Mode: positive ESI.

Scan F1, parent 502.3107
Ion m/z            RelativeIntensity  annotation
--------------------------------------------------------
88.0391            151                C3H6NO2+
95.0852            63                 C7H11+
113.0593           53                 C6H9O2+
123.0800           156                C8H11O+
142.1586           124                C9H20N+
151.0749           79                 C9H11O2+
167.1061           42                 C10H15O2+
168.1378           34
169.0853           57                 C9H13O3+
185.1165           26
195.1009           71                 C11H15O3+
212.1638           215                C12H22NO2+
213.1114           184                C11H17O4+
229.1903           244                C12H25N2O2+
255.1693           999                C13H23N2O3+
273.1797           174                C13H25N2O4+
317.2059           471                C15H29N2O5+
485.2842           788                C24H41N2O8+
Interpretation: Composition C24H44N3O8+; not identified further. It comes off at 4.7 min.

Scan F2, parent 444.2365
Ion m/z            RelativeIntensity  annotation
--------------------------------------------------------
87.0438            51                 C4H7O2+
135.0798           72                 C9H11O+
143.0697           999                C7H11O3+
161.0955           28
173.0954           414                C12H13O+
191.1058           829                C12H15O2+
277.1420           138                C16H21O4+
Interpretation: Composition C25H34NO6+; not identified further. Likely class: Benzene and substituted derivatives. It comes off at 4.8 min.

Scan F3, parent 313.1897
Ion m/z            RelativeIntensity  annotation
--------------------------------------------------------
93.0695            28
95.0851            65                 C7H11+
97.0644            91                 C6H9O+
107.0851           56                 C8H11+
109.1007           104                C8H13+
118.0520           30
121.1006           30
133.0754           855                C8H9N2+
135.1161           114                C10H15+
145.0753           999                C9H9N2+
153.1267           166                C10H17O+
181.1215           22
313.1892           506                precursor
Interpretation: Composition C19H25N2O2+; not identified further. It comes off at 4.6 min.

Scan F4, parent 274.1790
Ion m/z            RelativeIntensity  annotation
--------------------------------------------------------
94.0649            156                C6H8N+
106.0648           965                C7H8N+
121.1008           107                C9H13+
135.1163           25
146.0596           26
274.1792           999                precursor
Interpretation: C17H24NO2+; most likely C17H23NO2 as [M+H]+. No structure assigned. It comes off at 4.8 min.

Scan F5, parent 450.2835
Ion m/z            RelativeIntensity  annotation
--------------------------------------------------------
89.0596            40
113.0594           74                 C6H9O2+
133.0857           48
135.0800           386                C9H11O+
161.0959           21
207.1375           999                C13H19O2+
267.1583           173                C15H23O4+
Interpretation: Composition C25H40NO6+; not identified further. Likely class: Benzene and substituted derivatives. It comes off at 4.7 min.

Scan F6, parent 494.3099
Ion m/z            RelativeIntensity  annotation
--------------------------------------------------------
89.0595            223
91.0540            139                C7H7+
107.0488           22
113.0594           72                 C6H9O2+
117.0907           619                C6H13O2+
119.0853           169                C9H11+
121.0644           34
133.0644           20
133.0856           174
135.0800           334                C9H11O+
161.0958           69                 C11H13O+
163.1115           20
165.0905           27
205.1215           25
209.1160           23
223.1323           24
238.1219           47                 C16H16NO+
251.1635           999                C15H23O3+
267.1583           478                C15H23O4+
283.1700           24
359.2054           56                 C18H31O7+
402.1593           66
406.1998           39
Interpretation: C27H44NO7+; most likely C27H40O7 as [M+NH4]+. No structure assigned. Likely class: Benzene and substituted derivatives. It comes off at 4.6 min.

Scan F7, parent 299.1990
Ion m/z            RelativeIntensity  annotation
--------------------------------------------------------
107.0488           28
135.0800           23
182.0720           22
187.1110           20
197.0955           100                C14H13O+
215.1062           999                C14H15O2+
257.1527           450                C17H21O2+
299.1990           44                 precursor
Interpretation: Tentative composition C20H27O2+. It comes off at 4.9 min.

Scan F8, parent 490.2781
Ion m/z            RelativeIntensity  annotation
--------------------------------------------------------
107.0488           23
113.0593           999                C6H9O2+
135.0799           303                C9H11O+
179.1060           472                C11H15O2+
223.1322           36
Interpretation: C27H40NO7+; most likely C27H36O7 as [M+NH4]+. No structure assigned. Likely class: Benzene and substituted derivatives. It comes off at 4.9 min.

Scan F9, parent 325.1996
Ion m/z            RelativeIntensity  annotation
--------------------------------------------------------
111.0438           43                 C6H7O2+
115.0386           26
135.0800           23
153.0542           72                 C8H9O3+
181.0490           51                 C9H9O4+
181.1216           26
191.1060           48                 C12H15O2+
209.1166           999                C12H17O3+
219.1009           26
237.1115           983                C13H17O4+
251.1267           26
269.1374           223                C14H21O5+
293.1736           86                 C17H25O4+
325.2000           60                 precursor
Interpretation: Tentative composition C18H29O5+. It comes off at 4.9 min.

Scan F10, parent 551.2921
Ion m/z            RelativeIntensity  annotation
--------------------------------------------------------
87.0439            14
88.0391            24                 C3H6NO2+
113.0593           190                C6H9O2+
114.0626           19
127.0749           67                 C7H11O2+
135.0800           24                 C9H11O+
171.1011           116                C9H15O3+
179.0466           12
212.1638           28                 C12H22NO2+
221.1164           10
251.1721           17
255.1692           25                 C13H23N2O3+
277.1518           29                 C13H22N2NaO3+
319.1984           43                 C16H28N2NaO3+
321.1774           267                C15H26N2NaO4+
363.2248           24                 C18H32N2NaO4+
381.1987           18                 C17H30N2NaO6+
385.2317           14
407.2140           454                C19H32N2NaO6+
463.2742           11
465.2558           118                C22H38N2NaO7+
495.2295           23                 C22H36N2NaO9+
551.2916           999                precursor
Interpretation: C26H44N2NaO9+; most likely C26H44N2O9 as [M+Na]+. No structure assigned. Likely class: Carboxylic acids and derivatives. It comes off at 4.7 min.

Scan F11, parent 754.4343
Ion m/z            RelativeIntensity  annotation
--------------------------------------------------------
87.0438            23
89.0594            167                C4H9O2+
113.0592           999                C6H9O2+
133.0643           23
133.0854           110                C6H13O3+
135.0798           52                 C9H11O+
161.0955           144                C11H13O+
177.1115           22
205.1216           76                 C13H17O2+
335.1838           205                C19H27O5+
443.2623           23
Interpretation: C39H64NO13+; most likely C39H60O13 as [M+NH4]+. No structure assigned. It comes off at 4.9 min.
Chance of each structure for C39H60O13 [M+NH4]+: C=C(C)C(=O)OCCOCCOCCOc1ccc(C(C)(C)c2ccc(OCCOCCOCCOCCOCCOCCOCCO)cc2)cc1 (in silico): 0.17 | other: 0.83

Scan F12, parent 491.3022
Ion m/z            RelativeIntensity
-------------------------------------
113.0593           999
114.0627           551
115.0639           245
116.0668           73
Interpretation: No annotation. It comes off at 4.8 min.

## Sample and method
Organism or sample type: Homo sapiens
Mass spectrometer: Q Exactive
Clinical group: no disease reported
Material: tooth powder
Extract: methanol-water (1:1)
Method: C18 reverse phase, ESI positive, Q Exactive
Data set: phase2 1000 teeth
